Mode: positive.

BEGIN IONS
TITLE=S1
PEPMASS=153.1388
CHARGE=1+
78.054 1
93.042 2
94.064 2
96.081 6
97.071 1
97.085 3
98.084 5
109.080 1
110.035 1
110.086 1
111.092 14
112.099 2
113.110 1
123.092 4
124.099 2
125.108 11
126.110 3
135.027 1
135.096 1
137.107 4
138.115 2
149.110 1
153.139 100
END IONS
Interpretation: The ion is C9H17N2+. Estimated probability 0.99. Eluted at 16.2 min.
Peak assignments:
  94.064 = C6H8N+ (C3H9N lost)
  96.081 = C6H10N+ (C3H7N lost)
  111.092 = C6H11N2+ (C3H6 lost)
  123.092 = C7H11N2+ (C2H6 lost)
  125.108 = C7H13N2+ (C2H4 lost)
  137.107 = C8H13N2+ (CH4 lost)
  153.139 = C9H17N2+ (precursor)

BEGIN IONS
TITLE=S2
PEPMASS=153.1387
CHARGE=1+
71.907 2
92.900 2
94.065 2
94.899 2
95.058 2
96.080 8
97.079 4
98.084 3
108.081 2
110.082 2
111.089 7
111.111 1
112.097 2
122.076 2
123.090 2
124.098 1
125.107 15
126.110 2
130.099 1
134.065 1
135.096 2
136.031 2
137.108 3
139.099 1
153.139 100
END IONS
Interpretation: The ion is C9H17N2+. Likely class: Azepanes. Estimated probability 0.99. Eluted at 16.2 min.
Peak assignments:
  94.065 = C6H8N+ (C3H9N lost)
  96.080 = C6H10N+ (C3H7N lost)
  108.081 = C7H10N+ (C2H7N lost)
  123.090 = C7H11N2+ (C2H6 lost)
  125.107 = C7H13N2+ (C2H4 lost)
  137.108 = C8H13N2+ (CH4 lost)
  153.139 = C9H17N2+ (precursor)

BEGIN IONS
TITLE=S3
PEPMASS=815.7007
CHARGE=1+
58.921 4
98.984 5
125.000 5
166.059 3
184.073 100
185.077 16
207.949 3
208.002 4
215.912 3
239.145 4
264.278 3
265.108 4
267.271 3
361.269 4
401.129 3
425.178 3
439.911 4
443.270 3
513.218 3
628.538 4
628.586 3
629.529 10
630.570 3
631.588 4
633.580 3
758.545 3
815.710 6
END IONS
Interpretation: [M+H]+ of SM 42:1;O2, C47H95N2O6P (rule-based lipid annotation). Eluted at 13.2 min.
Peak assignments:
  98.984 = H4O4P+
  125.000 = C2H6O4P+
  184.073 = C5H15NO4P+
  629.529 = C37H74O5P+ (C10H22N2O lost)

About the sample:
Organism: Homo sapiens
Instrument: maXis
Material: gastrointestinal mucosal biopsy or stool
Method: aqueous extract, maXis
Project: Human dataset
